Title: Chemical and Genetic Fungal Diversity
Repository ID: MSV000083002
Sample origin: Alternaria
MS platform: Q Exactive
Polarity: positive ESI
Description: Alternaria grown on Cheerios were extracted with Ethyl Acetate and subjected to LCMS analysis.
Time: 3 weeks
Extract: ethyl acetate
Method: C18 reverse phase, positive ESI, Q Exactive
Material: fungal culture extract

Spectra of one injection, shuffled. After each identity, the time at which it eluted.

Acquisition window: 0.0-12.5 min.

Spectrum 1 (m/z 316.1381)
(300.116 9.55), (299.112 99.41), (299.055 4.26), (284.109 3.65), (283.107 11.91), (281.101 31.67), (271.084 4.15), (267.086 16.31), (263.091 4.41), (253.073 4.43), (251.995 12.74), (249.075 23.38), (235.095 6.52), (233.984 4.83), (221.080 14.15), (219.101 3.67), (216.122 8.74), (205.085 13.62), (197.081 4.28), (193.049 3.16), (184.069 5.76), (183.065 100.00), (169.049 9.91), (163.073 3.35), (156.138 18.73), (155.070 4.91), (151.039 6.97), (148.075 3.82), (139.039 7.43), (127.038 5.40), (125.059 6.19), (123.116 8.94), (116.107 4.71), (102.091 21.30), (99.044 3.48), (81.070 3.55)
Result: Ion formula C14H22NO7+; adduct and structure open. RT 191 s.
Annotated peaks: 123.116 C9H15+ | 125.059 C7H9O2+ | 127.038 C6H7O3+ | 139.039 C7H7O3+ | 151.039 C8H7O3+ | 155.070 C8H11O3+ | 156.138 C9H18NO+ | 169.049 C8H9O4+ | 183.065 C9H11O4+ | 197.081 C10H13O4+ | 205.085 C12H13O3+ | 216.122 C10H18NO4+ | 221.080 C12H13O4+ | 235.095 C13H15O4+ | 249.075 C13H13O5+ | 263.091 C14H15O5+ | 267.086 C13H15O6+ | 281.101 C14H17O6+ | 299.112 C14H19O7+

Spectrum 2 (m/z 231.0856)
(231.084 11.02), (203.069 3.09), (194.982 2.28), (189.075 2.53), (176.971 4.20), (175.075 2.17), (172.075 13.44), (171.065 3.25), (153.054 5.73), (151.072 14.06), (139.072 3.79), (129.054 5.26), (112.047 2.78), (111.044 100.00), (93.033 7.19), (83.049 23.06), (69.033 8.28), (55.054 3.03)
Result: Likely formula C10H14O6 ([M+H]+, ion C10H15O6+). RT 25 s.
Annotated peaks: 69.033 C4H5O+ | 83.049 C5H7O+ | 93.033 C6H5O+ | 111.044 C6H7O2+ | 129.054 C6H9O3+ | 153.054 C8H9O3+ | 231.084 C10H15O6+ (precursor)
Possible structures for C10H14O6 [M+H]+ (probability): CC(=O)OC1COC2C(OC(C)=O)COC12: 0.26 | CC(=O)OCC1OC(O)C=CC1OC(C)=O: 0.07 | CC(=O)OC1CC2OCC(O2)C1OC(C)=O: 0.07 | CC(=O)OC1CC(OC(C)=O)C2OCC1O2: 0.06 | CC(=O)OC1COC2COC1C2OC(C)=O: 0.03 | none of these: 0.51

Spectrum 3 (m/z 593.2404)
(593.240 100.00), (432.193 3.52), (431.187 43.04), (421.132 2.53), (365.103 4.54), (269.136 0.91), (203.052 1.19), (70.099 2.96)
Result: Likely formula C24H42O15 ([M+Na]+, ion C24H42NaO15+). RT 170 s.
Annotated peaks: 431.187 C18H32NaO10+ | 593.240 C24H42NaO15+ (precursor)

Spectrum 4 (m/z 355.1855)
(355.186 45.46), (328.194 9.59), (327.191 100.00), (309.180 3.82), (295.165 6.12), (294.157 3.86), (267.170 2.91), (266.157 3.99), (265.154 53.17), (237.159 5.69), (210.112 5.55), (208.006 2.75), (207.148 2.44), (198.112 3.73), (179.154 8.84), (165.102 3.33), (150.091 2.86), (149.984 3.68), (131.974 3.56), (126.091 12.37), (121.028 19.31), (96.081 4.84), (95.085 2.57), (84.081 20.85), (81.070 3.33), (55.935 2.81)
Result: Ion formula C17H27N2O6+; adduct and structure open. RT 128 s.
Annotated peaks: 84.081 C5H10N+ | 96.081 C6H10N+ | 121.028 C7H5O2+ | 126.091 C7H12NO+ | 179.154 C11H19N2+ | 210.112 C11H16NO3+ | 237.159 C13H21N2O2+ | 265.154 C14H21N2O3+ | 295.165 C15H23N2O4+ | 327.191 C16H27N2O5+ | 355.186 C17H27N2O6+ (precursor)

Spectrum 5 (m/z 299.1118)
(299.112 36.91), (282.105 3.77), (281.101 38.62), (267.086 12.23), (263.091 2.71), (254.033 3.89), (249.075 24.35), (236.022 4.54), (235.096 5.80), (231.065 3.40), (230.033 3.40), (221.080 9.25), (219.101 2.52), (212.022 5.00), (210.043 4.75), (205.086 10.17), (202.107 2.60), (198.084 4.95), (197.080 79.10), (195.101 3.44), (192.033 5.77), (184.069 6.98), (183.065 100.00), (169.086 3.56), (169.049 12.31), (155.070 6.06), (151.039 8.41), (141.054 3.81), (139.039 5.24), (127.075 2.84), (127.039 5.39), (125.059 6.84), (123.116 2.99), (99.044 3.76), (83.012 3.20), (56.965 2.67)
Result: Ion formula C14H19O7+; adduct and structure open. RT 189 s.
Annotated peaks: 125.059 C7H9O2+ | 127.039 C6H7O3+ | 139.039 C7H7O3+ | 151.039 C8H7O3+ | 155.070 C8H11O3+ | 169.049 C8H9O4+ | 183.065 C9H11O4+ | 197.080 C10H13O4+ | 205.086 C12H13O3+ | 221.080 C12H13O4+ | 235.096 C13H15O4+ | 249.075 C13H13O5+ | 267.086 C13H15O6+ | 281.101 C14H17O6+ | 299.112 C14H19O7+ (precursor)

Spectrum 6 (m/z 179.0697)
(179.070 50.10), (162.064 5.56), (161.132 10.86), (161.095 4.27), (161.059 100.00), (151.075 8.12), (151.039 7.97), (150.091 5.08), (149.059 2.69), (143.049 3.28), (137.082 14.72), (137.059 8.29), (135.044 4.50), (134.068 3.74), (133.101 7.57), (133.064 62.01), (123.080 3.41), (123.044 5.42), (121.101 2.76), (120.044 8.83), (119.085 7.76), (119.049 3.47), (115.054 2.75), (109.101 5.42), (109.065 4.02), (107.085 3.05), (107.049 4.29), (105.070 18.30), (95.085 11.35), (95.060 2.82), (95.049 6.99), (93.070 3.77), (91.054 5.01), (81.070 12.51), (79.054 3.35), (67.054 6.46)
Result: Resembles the [M+H-H2O]+ spectrum of 3,4-dihydroxyphenylglycol (OCC(O)c1ccc(O)c(O)c1, m/z 153.0546); the precursor differs by +C2H2. Ion formula C10H11O3+. The link is tentative. RT 6 s.
Annotated peaks: 79.054 C6H7+ | 81.070 C6H9+ | 93.070 C7H9+ | 95.049 C6H7O+ | 95.085 C7H11+ | 105.070 C8H9+ | 107.049 C7H7O+ | 107.085 C8H11+ | 109.065 C7H9O+ | 119.049 C8H7O+ | 123.044 C7H7O2+ | 123.080 C8H11O+ | 133.064 C9H9O+ | 135.044 C8H7O2+ | 137.059 C8H9O2+ | 149.059 C9H9O2+ | 151.075 C9H11O2+ | 161.059 C10H9O2+ | 179.070 C10H11O3+ (precursor)

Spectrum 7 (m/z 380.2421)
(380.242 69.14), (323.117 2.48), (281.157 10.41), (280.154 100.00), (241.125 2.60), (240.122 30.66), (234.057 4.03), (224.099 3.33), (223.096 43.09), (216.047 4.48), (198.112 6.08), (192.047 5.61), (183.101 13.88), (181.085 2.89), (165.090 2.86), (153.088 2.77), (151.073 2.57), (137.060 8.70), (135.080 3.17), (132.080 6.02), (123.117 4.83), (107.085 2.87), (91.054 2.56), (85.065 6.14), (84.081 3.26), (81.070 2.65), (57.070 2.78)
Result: Likely formula C21H33NO5 ([M+H]+, ion C21H34NO5+). RT 175 s.
Annotated peaks: 85.065 C5H9O+ | 123.117 C9H15+ | 132.080 C9H10N+ | 137.060 C8H9O2+ | 183.101 C10H15O3+ | 198.112 C10H16NO3+ | 223.096 C12H15O4+ | 240.122 C12H18NO4+ | 280.154 C15H22NO4+ | 380.242 C21H34NO5+ (precursor)
Possible structures for C21H33NO5 [M+H]+ (probability): COc1cc(CCC(=O)OCCN2C(C)(C)CC(O)CC2(C)C)ccc1O (in silico): 0.12 | none of these: 0.88

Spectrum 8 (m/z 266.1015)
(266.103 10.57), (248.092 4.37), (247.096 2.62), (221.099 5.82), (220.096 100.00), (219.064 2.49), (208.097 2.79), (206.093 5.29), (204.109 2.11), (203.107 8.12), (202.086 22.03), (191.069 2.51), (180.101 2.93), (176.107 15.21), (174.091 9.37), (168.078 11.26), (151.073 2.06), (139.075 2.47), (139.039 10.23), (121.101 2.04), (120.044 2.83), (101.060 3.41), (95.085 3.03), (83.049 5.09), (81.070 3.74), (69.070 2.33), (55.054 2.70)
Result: Likely formula C13H15NO5 ([M+H]+, ion C13H16NO5+). RT 166 s.
Annotated peaks: 83.049 C5H7O+ | 139.039 C7H7O3+ | 168.078 C9H12O3+• | 174.091 C11H12NO+ | 176.107 C11H14NO+ | 202.086 C12H12NO2+ | 220.096 C12H14NO3+ | 266.103 C13H16NO5+ (precursor)
Possible structures for C13H15NO5 [M+H]+ (probability): CC1(C)CC(=O)C2=C(C1)NC=C(C(=O)O)C2C(=O)O: 0.13 | none of these: 0.87

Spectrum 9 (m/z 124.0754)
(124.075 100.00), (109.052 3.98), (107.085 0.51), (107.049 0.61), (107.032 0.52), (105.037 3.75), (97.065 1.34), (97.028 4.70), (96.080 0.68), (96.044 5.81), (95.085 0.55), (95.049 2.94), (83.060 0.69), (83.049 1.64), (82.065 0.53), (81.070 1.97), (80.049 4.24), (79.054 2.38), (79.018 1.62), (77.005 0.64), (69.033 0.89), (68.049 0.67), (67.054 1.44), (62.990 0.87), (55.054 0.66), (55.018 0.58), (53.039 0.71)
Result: Ion formula C7H10NO+; adduct and structure open. RT 24 s.
Annotated peaks: 53.039 C4H5+ | 55.018 C3H3O+ | 55.054 C4H7+ | 67.054 C5H7+ | 68.049 C4H6N+ | 69.033 C4H5O+ | 79.018 C5H3O+ | 79.054 C6H7+ | 80.049 C5H6N+ | 81.070 C6H9+ | 82.065 C5H8N+ | 83.049 C5H7O+ | 95.049 C6H7O+ | 96.044 C5H6NO+ | 96.080 C6H10N+ | 97.065 C6H9O+ | 107.049 C7H7O+ | 109.052 C6H7NO+• | 124.075 C7H10NO+ (precursor)

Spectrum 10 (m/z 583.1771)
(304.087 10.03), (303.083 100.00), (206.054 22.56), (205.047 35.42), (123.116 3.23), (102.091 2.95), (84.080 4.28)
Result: Ion formula C28H32NaO12+; adduct and structure open. RT 194 s.
Annotated peaks: 205.047 C9H10NaO4+ | 206.054 C9H11NaO4+• | 303.083 C14H16NaO6+

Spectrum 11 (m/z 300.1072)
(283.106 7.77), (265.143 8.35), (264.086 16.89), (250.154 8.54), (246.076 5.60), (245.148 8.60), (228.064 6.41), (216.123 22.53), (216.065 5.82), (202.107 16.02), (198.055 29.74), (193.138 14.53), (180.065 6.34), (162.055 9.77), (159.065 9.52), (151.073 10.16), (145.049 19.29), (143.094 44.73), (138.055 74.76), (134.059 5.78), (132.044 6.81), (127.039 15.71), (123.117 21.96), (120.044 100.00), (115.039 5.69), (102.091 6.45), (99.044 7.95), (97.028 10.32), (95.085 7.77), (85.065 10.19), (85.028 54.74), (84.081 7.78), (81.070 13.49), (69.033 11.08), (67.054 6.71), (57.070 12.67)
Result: Likely formula C13H17NO7 ([M+H]+, ion C13H18NO7+). RT 153 s.
Annotated peaks: 57.070 C4H9+ | 67.054 C5H7+ | 69.033 C4H5O+ | 81.070 C6H9+ | 84.081 C5H10N+ | 85.028 C4H5O2+ | 85.065 C5H9O+ | 95.085 C7H11+ | 97.028 C5H5O2+ | 99.044 C5H7O2+ | 102.091 C5H12NO+ | 115.039 C5H7O3+ | 120.044 C7H6NO+ | 123.117 C9H15+ | 127.039 C6H7O3+ | 132.044 C8H6NO+ | 134.059 C8H8NO+ | 138.055 C7H8NO2+ | 145.049 C6H9O4+ | 159.065 C7H11O4+ | 162.055 C9H8NO2+ | 180.065 C9H10NO3+ | 198.055 C12H8NO2+ | 202.107 C9H16NO4+ | 216.065 C12H10NO3+ | 216.123 C10H18NO4+ | 228.064 C13H10NO3+ | 246.076 C13H12NO4+ | 264.086 C13H14NO5+
Possible structures for C13H17NO7 [M+H]+ (probability): O=C(O)c1ccccc1NC1OC(CO)C(O)C(O)C1O: 0.38 | anthraniloyl-O-glucose, Nc1ccccc1C(=O)OC1OC(CO)C(O)C(O)C1O: 0.15 | none of these: 0.47

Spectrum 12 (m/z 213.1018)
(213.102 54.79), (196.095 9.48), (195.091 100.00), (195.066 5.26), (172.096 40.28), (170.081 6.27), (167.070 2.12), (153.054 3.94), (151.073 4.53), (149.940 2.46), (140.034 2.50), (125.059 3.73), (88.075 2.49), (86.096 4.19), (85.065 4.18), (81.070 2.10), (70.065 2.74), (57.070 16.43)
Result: Likely formula C13H12N2O ([M+H]+, ion C13H13N2O+). RT 176 s.
Annotated peaks: 85.065 C5H9O+ | 195.091 C13H11N2+ | 213.102 C13H13N2O+ (precursor)
Possible structures for C13H12N2O [M+H]+ (probability): Cordysinin C, CC(O)c1nccc2c1[nH]c1ccccc12: 0.16 | 2-(9H-beta-Carbolin-1-yl)ethanol, OCCc1nccc2c1[nH]c1ccccc12: 0.10 | none of these: 0.74

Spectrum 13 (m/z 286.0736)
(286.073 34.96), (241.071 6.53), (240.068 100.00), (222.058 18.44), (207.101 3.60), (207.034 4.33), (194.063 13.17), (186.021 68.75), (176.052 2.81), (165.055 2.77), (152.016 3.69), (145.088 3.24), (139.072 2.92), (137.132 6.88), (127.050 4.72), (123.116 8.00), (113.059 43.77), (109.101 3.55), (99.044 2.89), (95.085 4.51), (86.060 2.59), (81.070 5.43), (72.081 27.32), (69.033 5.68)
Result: Likely formula C12H15NO5S ([M+H]+, ion C12H16NO5S+). RT 142 s.
Annotated peaks: 69.033 C4H5O+ | 72.081 C4H10N+ | 81.070 C6H9+ | 95.085 C7H11+ | 113.059 C6H9O2+ | 123.116 C9H15+ | 186.021 C7H8NO3S+ | 194.063 C10H12NOS+ | 222.058 C11H12NO2S+ | 240.068 C11H14NO3S+ | 286.073 C12H16NO5S+ (precursor)

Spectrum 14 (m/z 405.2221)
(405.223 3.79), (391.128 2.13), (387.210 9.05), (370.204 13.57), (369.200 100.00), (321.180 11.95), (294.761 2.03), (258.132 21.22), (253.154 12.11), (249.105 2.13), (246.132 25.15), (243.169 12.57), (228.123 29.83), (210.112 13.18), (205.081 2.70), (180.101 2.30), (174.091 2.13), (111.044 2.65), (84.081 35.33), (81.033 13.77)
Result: Likely formula C18H32N2O8 ([M+H]+, ion C18H33N2O8+). Likely class: Carboxylic acids and derivatives. RT 148 s.
Annotated peaks: 81.033 C5H5O+ | 84.081 C5H10N+ | 210.112 C11H16NO3+ | 228.123 C11H18NO4+ | 243.169 C12H23N2O3+ | 246.132 C11H20NO5+ | 253.154 C13H21N2O3+ | 258.132 C12H20NO5+ | 321.180 C17H25N2O4+ | 369.200 C18H29N2O6+ | 405.223 C18H33N2O8+ (precursor)

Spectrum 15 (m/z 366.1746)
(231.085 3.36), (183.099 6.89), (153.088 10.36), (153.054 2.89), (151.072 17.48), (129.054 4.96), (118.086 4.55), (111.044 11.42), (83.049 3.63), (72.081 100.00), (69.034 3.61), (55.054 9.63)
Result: Likely formula C15H27NO9 ([M+H]+, ion C15H28NO9+). Likely class: Carboxylic acids and derivatives. RT 35 s.
Annotated peaks: 55.054 C4H7+ | 72.081 C4H10N+ | 111.044 C6H7O2+ | 118.086 C5H12NO2+ | 129.054 C6H9O3+

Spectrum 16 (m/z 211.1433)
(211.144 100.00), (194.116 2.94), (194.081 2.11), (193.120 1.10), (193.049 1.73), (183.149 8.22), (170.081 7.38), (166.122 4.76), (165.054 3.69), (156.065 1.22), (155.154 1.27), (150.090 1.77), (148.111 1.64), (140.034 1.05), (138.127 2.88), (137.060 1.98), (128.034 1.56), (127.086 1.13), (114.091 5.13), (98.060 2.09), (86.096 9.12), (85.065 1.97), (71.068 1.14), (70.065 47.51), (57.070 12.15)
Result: Formula C11H18N2O2, ion [M+H]+. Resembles Cyclo(proline-leucine) (CC(C)CC1N=C(O)C2CCCN2C1=O) but not peak for peak; possibly an isomer. (Carboxylic acids and derivatives). RT 166 s.
Annotated peaks: 70.065 C4H8N+ | 86.096 C5H12N+ | 114.091 C6H12NO+ | 138.127 C9H16N+ | 155.154 C9H19N2+ | 166.122 C10H16NO+ | 183.149 C10H19N2O+ | 211.144 C11H19N2O2+ (precursor)

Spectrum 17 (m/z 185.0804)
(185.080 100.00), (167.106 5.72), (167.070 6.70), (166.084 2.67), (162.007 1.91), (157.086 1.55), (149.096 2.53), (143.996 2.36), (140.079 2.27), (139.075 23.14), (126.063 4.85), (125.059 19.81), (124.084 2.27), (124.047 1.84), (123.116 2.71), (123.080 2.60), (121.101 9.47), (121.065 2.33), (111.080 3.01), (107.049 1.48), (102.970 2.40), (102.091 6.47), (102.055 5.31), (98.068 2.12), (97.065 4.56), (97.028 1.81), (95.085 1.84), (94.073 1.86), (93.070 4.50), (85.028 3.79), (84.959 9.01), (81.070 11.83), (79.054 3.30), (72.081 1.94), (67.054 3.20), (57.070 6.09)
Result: Likely formula C9H12O4 ([M+H]+, ion C9H13O4+). RT 155 s.
Annotated peaks: 57.070 C4H9+ | 67.054 C5H7+ | 79.054 C6H7+ | 81.070 C6H9+ | 85.028 C4H5O2+ | 93.070 C7H9+ | 95.085 C7H11+ | 97.028 C5H5O2+ | 97.065 C6H9O+ | 107.049 C7H7O+ | 111.080 C7H11O+ | 121.065 C8H9O+ | 123.080 C8H11O+ | 125.059 C7H9O2+ | 139.075 C8H11O2+ | 157.086 C8H13O3+ | 167.070 C9H11O3+ | 185.080 C9H13O4+ (precursor)
